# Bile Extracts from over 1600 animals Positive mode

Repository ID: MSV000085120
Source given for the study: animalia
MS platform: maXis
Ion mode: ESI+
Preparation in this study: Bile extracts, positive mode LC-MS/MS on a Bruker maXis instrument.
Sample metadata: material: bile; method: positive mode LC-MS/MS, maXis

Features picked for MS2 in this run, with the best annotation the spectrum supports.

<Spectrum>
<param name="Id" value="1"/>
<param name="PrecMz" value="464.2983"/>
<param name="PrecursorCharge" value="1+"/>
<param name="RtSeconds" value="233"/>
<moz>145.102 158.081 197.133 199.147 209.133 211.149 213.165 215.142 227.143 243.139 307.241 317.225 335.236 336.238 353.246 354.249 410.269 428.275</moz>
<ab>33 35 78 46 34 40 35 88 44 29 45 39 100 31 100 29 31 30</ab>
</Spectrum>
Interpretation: Composition C26H42NO6+; not identified further. Class: Steroids and steroid derivatives. Estimated probability 1.00.
Peak formulas, by exact mass: 145.102: C11H13+; 158.081: C7H12NO3+; 197.133: C15H17+; 199.147: C15H19+; 209.133: C16H17+; 211.149: C16H19+; 213.165: C16H21+; 215.142: C15H19O+; 227.143: C16H19O+; 243.139: C16H19O2+; 307.241: C23H31+ loss of C3H11NO6; 317.225: C24H29+ loss of C2H13NO6; 335.236: C24H31O+ loss of C2H11NO5; 353.246: C24H33O2+ loss of C2H9NO4; 410.269: C26H36NO3+ loss of 3 H2O; 428.275: C26H38NO4+ loss of 2 H2O

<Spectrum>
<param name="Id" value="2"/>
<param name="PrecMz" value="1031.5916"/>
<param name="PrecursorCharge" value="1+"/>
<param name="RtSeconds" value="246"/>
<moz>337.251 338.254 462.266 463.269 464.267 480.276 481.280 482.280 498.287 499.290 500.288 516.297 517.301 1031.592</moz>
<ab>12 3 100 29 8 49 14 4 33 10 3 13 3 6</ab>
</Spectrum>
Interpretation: Composition C52H91N2O14S2+; not identified further. Class: Steroids and steroid derivatives. Estimated probability 1.00.

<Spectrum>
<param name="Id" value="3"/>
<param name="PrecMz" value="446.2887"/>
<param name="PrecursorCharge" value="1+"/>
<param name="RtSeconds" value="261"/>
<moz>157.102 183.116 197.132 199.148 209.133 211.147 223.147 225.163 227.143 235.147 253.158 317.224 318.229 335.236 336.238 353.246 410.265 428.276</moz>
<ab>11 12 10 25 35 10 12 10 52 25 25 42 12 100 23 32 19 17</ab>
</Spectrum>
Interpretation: Level 3: related to the [M+H-H2O]+ ion of glycocholic acid, CC(CCC(=O)NCC(=O)O)C1CCC2C3C(O)CC4CC(O)CCC4(C)C3CC(O)C12C, with -H2 (-2.0157 Da). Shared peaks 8, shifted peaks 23. That gives C26H40NO5+. The formula is firmer than the structure.
Peak formulas, by exact mass: 157.102: C12H13+; 183.116: C14H15+; 197.132: C15H17+; 199.148: C15H19+; 209.133: C16H17+; 211.147: C16H19+; 223.147: C17H19+; 225.163: C17H21+; 227.143: C16H19O+; 235.147: C18H19+; 317.224: C24H29+ loss of C2H11NO5; 335.236: C24H31O+ loss of C2H9NO4; 410.265: C26H36NO3+ loss of 2 H2O

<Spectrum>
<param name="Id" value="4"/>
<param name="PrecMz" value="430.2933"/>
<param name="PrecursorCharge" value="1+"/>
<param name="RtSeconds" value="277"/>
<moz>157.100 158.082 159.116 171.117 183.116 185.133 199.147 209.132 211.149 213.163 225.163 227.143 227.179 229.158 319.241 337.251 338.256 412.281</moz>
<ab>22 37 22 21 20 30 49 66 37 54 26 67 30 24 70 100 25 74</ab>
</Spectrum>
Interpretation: Composition C26H40NO4+; not identified further. Class: Steroids and steroid derivatives. Estimated probability 1.00.
Peak formulas, by exact mass: 157.100: C12H13+; 158.082: C7H12NO3+; 159.116: C12H15+; 171.117: C13H15+; 183.116: C14H15+; 185.133: C14H17+; 199.147: C15H19+; 209.132: C16H17+; 211.149: C16H19+; 213.163: C16H21+; 225.163: C17H21+; 227.143: C16H19O+; 227.179: C17H23+; 229.158: C16H21O+; 319.241: C24H31+ loss of C2H9NO4; 337.251: C24H33O+ loss of C2H7NO3; 412.281: C26H38NO3+ loss of H2O

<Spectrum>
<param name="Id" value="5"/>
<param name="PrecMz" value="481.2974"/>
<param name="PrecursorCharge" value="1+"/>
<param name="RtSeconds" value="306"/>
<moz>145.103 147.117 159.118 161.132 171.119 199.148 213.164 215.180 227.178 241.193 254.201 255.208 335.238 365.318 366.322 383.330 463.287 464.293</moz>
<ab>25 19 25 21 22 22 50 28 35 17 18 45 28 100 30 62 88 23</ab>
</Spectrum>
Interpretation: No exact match. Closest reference: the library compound, CC(CCCC(C)(O)COS(=O)(=O)O)C1CCC2C3C(O)CC4CC(O)CCC4(C)C3CC(O)C12C ([M+H-2H2O]+ 497.2931), shifted by -15.9949 (-O). 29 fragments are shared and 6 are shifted. That gives C27H45O5S+. The link is tentative.
Peak formulas, by exact mass: 145.103: C11H13+; 147.117: C11H15+; 159.118: C12H15+; 161.132: C12H17+; 171.119: C10H19S+; 199.148: C15H19+; 213.164: C16H21+; 215.180: C16H23+; 227.178: C17H23+; 241.193: C18H25+; 255.208: C19H27+; 383.330: C27H43O+ loss of H2O4S; 463.287: C27H43O4S+ loss of H2O

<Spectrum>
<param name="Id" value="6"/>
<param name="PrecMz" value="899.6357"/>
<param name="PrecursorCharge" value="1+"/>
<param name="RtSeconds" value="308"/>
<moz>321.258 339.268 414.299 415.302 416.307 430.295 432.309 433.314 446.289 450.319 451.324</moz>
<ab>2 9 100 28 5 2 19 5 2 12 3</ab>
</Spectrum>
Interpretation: Composition C52H87N2O10+; not identified further. Class: Steroids and steroid derivatives. Estimated probability 1.00.
Candidates for C26H43NO5 [2M+H]+, with the chance of each: Glycoursodeoxycholic acid, CC(CCC(=O)NCC(=O)O)C1CCC2C3C(O)CC4CC(O)CCC4(C)C3CCC12C: 0.30; glycodeoxycholic acid, CC(CCC(=O)NCC(=O)O)C1CCC2C3CCC4CC(O)CCC4(C)C3CC(O)C12C: 0.06; Glycohyodeoxycholic acid, CC(CCC(=O)NCC(=O)O)C1CCC2C3CC(O)C4CC(O)CCC4(C)C3CCC12C: 0.05; not listed: 0.59
Peak formulas, by exact mass: 339.268: C24H35O+; 414.299: C26H40NO3+; 432.309: C26H42NO4+

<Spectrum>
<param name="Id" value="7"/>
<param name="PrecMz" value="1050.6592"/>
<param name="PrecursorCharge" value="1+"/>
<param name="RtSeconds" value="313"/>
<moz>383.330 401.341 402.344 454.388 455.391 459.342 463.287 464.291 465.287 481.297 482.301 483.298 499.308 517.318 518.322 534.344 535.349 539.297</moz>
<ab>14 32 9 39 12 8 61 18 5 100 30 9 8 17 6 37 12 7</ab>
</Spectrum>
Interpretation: C54H100NO14S2+; most likely C27H48O7S as [2M+NH4]+. No structure assigned. Class: Steroids and steroid derivatives. This ion alone may not settle the call. Estimated probability 0.92.
Peak formulas, by exact mass: 454.388: C27H52NO4+; 459.342: C29H47O4+

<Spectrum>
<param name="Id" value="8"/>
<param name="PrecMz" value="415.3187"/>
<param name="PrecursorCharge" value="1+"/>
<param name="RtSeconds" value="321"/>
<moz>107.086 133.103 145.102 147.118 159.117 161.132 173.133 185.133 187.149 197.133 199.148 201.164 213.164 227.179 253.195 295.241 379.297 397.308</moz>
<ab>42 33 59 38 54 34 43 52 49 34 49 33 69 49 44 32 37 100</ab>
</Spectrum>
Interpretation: Composition C27H43O3+; not identified further. Class: Steroids and steroid derivatives. Estimated probability 1.00.
Peak formulas, by exact mass: 107.086: C8H11+; 145.102: C11H13+; 147.118: C11H15+; 159.117: C12H15+; 161.132: C12H17+; 173.133: C13H17+; 185.133: C14H17+; 187.149: C14H19+; 197.133: C15H17+; 199.148: C15H19+; 201.164: C15H21+; 213.164: C16H21+; 227.179: C17H23+ loss of C10H20O3; 253.195: C19H25+ loss of C8H18O3; 295.241: C22H31+ loss of C5H12O3; 379.297: C27H39O+ loss of 2 H2O; 397.308: C27H41O2+ loss of H2O

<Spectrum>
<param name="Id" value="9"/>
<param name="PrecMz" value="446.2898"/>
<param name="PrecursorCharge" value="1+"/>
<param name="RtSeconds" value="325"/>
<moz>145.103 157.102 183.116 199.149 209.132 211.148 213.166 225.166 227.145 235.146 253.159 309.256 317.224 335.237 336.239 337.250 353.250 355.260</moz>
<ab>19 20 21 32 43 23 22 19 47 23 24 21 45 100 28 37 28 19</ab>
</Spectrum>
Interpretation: Composition C26H40NO5+; not identified further. Class: Steroids and steroid derivatives. Estimated probability 0.99.
Peak formulas, by exact mass: 157.102: C12H13+; 183.116: C14H15+; 199.149: C15H19+; 209.132: C16H17+; 211.148: C16H19+; 213.166: C16H21+; 227.145: C16H19O+; 235.146: C18H19+; 253.159: C18H21O+ loss of C8H19NO4; 309.256: C23H33+ loss of C3H7NO5; 317.224: C24H29+ loss of C2H11NO5; 335.237: C24H31O+ loss of C2H9NO4; 337.250: C24H33O+ loss of C2H7NO4; 353.250: C24H33O2+ loss of C2H7NO3; 355.260: C24H35O2+ loss of C2H5NO3

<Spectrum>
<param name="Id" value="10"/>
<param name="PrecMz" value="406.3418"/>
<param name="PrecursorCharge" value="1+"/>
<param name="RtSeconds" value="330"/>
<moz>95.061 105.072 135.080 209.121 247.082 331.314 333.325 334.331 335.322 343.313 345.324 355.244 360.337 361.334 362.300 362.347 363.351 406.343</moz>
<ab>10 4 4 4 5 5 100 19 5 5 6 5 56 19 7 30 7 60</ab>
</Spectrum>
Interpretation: C24H44N3O2+; most likely C24H43N3O2 as [M+H]+. No structure assigned. Class: Carboxylic acids and derivatives. Estimated probability 0.95.
Peak formulas, by exact mass: 95.061: C5H7N2+; 135.080: C9H11O+; 333.325: C22H41N2+ loss of C2H3NO2; 343.313: C23H39N2+ loss of CH5NO2; 345.324: C23H41N2+ loss of CH3NO2; 360.337: C23H42N3+ loss of CH2O2; 406.343: C24H44N3O2+ precursor

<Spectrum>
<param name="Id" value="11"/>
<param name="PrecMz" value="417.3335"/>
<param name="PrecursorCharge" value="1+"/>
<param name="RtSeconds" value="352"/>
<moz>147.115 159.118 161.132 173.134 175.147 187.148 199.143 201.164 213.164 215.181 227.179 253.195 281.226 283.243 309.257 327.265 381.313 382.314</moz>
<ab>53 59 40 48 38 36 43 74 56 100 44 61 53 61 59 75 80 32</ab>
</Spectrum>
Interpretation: Composition C27H45O3+; not identified further. Class: Steroids and steroid derivatives. Estimated probability 1.00.
Peak formulas, by exact mass: 147.115: C11H15+; 159.118: C12H15+; 161.132: C12H17+; 173.134: C13H17+; 175.147: C13H19+; 187.148: C14H19+; 201.164: C15H21+; 213.164: C16H21+; 215.181: C16H23+; 227.179: C17H23+ loss of C10H22O3; 283.243: C21H31+ loss of C6H14O3; 327.265: C23H35O+ loss of C4H10O2; 381.313: C27H41O+ loss of 2 H2O

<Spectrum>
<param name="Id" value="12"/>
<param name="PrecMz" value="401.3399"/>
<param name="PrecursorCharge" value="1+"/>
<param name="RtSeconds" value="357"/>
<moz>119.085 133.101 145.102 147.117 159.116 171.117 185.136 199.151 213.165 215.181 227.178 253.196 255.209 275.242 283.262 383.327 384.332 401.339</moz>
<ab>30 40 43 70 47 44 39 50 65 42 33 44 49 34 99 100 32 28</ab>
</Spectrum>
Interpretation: Composition C27H45O2+; not identified further. Class: Steroids and steroid derivatives. Estimated probability 1.00.
Peak formulas, by exact mass: 119.085: C9H11+; 133.101: C10H13+; 145.102: C11H13+; 147.117: C11H15+; 159.116: C12H15+; 171.117: C13H15+; 213.165: C16H21+ loss of C11H24O2; 215.181: C16H23+ loss of C11H22O2; 227.178: C17H23+ loss of C10H22O2; 255.209: C19H27+ loss of C8H18O2; 283.262: C18H35O2+ loss of C9H10; 383.327: C27H43O+ loss of H2O; 401.339: C27H45O2+ precursor

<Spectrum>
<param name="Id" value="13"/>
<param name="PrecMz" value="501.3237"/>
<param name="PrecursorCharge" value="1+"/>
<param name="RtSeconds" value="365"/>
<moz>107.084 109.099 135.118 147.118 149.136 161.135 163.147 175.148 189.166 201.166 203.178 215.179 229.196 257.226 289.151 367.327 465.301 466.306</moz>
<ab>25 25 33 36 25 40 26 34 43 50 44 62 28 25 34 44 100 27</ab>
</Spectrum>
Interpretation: Level 3: related to the [M+H]+ ion of 5beta-Cholestane-3alpha,7alpha,26-triol, CC(CO)CCCC(C)C1CCC2C3C(O)CC4CC(O)CCC4(C)C3CCC12C, with +O3S (+79.9568 Da). 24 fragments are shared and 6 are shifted. So [M+H]+ of C27H48O6S. The formula is firmer than the structure.
Peak formulas, by exact mass: 107.084: C8H11+; 135.118: C10H15+; 147.118: C8H19S+; 161.135: C9H21S+; 163.147: C12H19+; 175.148: C13H19+; 189.166: C11H25S+; 201.166: C12H25S+; 203.178: C15H23+; 215.179: C16H23+; 229.196: C17H25+; 257.226: C19H29+; 465.301: C27H45O4S+ loss of 2 H2O

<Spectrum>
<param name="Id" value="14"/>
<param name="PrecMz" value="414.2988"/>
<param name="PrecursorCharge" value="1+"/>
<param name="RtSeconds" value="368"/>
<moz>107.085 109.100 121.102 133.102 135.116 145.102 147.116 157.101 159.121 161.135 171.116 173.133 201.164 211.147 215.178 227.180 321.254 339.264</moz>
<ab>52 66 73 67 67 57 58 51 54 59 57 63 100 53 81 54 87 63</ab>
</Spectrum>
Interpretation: Composition C26H40NO3+; not identified further. Class: Steroids and steroid derivatives. Estimated probability 1.00.
Peak formulas, by exact mass: 107.085: C8H11+; 109.100: C8H13+; 121.102: C9H13+; 133.102: C10H13+; 135.116: C10H15+; 145.102: C11H13+; 147.116: C11H15+; 157.101: C12H13+; 171.116: C13H15+; 173.133: C13H17+; 201.164: C15H21+; 211.147: C16H19+; 215.178: C16H23+ loss of C10H17NO3; 227.180: C17H23+ loss of C9H17NO3

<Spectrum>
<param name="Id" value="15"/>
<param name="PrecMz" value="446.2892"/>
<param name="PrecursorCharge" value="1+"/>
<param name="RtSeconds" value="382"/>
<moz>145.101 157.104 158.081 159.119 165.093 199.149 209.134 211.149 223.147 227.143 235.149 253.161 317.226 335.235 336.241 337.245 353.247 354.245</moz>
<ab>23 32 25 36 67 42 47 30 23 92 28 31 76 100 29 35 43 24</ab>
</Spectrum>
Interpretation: Composition C26H40NO5+; not identified further. Class: Steroids and steroid derivatives. Estimated probability 0.99.
Peak formulas, by exact mass: 145.101: C11H13+; 158.081: C7H12NO3+; 199.149: C15H19+; 211.149: C16H19+; 223.147: C17H19+; 227.143: C16H19O+; 235.149: C18H19+; 253.161: C18H21O+ loss of C8H19NO4; 317.226: C24H29+ loss of C2H11NO5; 335.235: C24H31O+ loss of C2H9NO4; 353.247: C24H33O2+ loss of C2H7NO3; 354.245: C23H32NO2+ loss of C3H8O3

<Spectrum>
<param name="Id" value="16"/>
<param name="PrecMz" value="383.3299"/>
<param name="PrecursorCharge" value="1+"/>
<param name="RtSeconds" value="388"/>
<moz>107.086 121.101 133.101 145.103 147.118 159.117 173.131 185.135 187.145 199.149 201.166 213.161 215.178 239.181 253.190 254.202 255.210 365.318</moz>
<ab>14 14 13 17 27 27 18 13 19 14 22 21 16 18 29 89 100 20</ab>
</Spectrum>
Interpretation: Composition C27H43O+; not identified further. Class: Steroids and steroid derivatives. Estimated probability 1.00.
Peak formulas, by exact mass: 107.086: C8H11+; 121.101: C9H13+; 133.101: C10H13+; 145.103: C11H13+; 147.118: C11H15+; 159.117: C12H15+; 173.131: C13H17+; 199.149: C15H19+ loss of C12H24O; 215.178: C16H23+ loss of C11H20O; 239.181: C18H23+ loss of C9H20O; 255.210: C19H27+ loss of C8H16O; 365.318: C27H41+ loss of H2O

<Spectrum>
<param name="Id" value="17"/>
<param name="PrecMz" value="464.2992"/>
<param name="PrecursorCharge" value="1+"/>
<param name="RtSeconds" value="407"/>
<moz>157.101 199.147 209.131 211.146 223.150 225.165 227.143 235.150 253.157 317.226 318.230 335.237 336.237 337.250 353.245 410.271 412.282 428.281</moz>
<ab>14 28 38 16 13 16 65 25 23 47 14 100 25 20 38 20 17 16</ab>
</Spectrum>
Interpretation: C26H42NO6+; most likely C26H41NO6 as [M+H]+. No structure assigned. Class: Steroids and steroid derivatives. Estimated probability 0.93.
Candidates for C26H41NO6 [M+H]+, with the chance of each: 7-oxo-glycodeoxycholate, CC(CCC(=O)NCC(=O)O)C1CCC2C3C(=O)CC4CC(O)CCC4(C)C3CC(O)C12C: 0.49; not listed: 0.51
Peak formulas, by exact mass: 157.101: C12H13+; 199.147: C15H19+; 209.131: C16H17+; 211.146: C16H19+; 225.165: C17H21+; 227.143: C16H19O+; 235.150: C18H19+; 253.157: C18H21O+; 317.226: C24H29+ loss of C2H13NO6; 335.237: C24H31O+ loss of C2H11NO5; 336.237: C16H34NO6+ loss of C10H8; 337.250: C24H33O+ loss of C2H9NO5; 353.245: C24H33O2+ loss of C2H9NO4; 410.271: C26H36NO3+ loss of 3 H2O; 428.281: C26H38NO4+ loss of 2 H2O

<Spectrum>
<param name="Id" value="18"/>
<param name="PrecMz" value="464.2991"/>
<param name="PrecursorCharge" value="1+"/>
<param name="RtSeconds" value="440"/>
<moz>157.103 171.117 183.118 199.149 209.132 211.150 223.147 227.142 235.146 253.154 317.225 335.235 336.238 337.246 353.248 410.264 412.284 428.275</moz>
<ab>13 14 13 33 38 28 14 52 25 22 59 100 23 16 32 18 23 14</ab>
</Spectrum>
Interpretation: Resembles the [M+H]+ spectrum of glycocholic acid (CC(CCC(=O)NCC(=O)O)C1CCC2C3C(O)CC4CC(O)CCC4(C)C3CC(O)C12C, m/z 466.3163); the precursor differs by -H2. (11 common, 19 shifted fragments) So [M+H]+ of C26H41NO6. Treat the relationship as a lead only.
Peak formulas, by exact mass: 171.117: C13H15+; 183.118: C14H15+; 199.149: C15H19+; 209.132: C16H17+; 211.150: C16H19+; 223.147: C17H19+; 227.142: C16H19O+; 235.146: C18H19+; 317.225: C24H29+ loss of C2H13NO6; 335.235: C24H31O+ loss of C2H11NO5; 353.248: C24H33O2+ loss of C2H9NO4; 428.275: C26H38NO4+ loss of 2 H2O

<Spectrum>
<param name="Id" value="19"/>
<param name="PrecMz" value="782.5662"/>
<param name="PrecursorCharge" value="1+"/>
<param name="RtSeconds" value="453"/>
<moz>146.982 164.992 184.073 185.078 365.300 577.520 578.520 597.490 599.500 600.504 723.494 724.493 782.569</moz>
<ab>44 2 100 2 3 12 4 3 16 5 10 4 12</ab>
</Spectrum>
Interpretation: Composition C42H82NNaO8P+; not identified further. Class: Glycerophospholipids. Estimated probability 0.97.
Peak formulas, by exact mass: 146.982: C2H5NaO4P+; 723.494: C39H73NaO8P+ loss of C3H9N; 782.569: C42H82NNaO8P+ precursor

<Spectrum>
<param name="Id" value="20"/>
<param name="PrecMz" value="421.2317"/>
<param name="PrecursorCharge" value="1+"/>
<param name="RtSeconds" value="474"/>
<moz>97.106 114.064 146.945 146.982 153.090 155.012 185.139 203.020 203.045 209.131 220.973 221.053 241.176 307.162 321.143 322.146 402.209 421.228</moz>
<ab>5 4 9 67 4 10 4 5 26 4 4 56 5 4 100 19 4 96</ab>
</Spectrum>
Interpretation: C18H39NaO7P+; most likely C18H39O7P as [M+Na]+. No structure assigned. Class: Organic phosphoric acids and derivatives. Estimated probability 0.96.
Candidates for C18H39O7P [M+Na]+, with the chance of each: Tri(butoxyethyl)phosphate, CCCCOCCOP(=O)(OCCOCCCC)OCCOCCCC: 0.17; not listed: 0.83
Peak formulas, by exact mass: 146.982: C2H5NaO4P+; 241.176: C12H26NaO3+ loss of C6H13O4P; 321.143: C12H27NaO6P+ loss of C6H12O; 421.228: C18H39NaO7P+ precursor
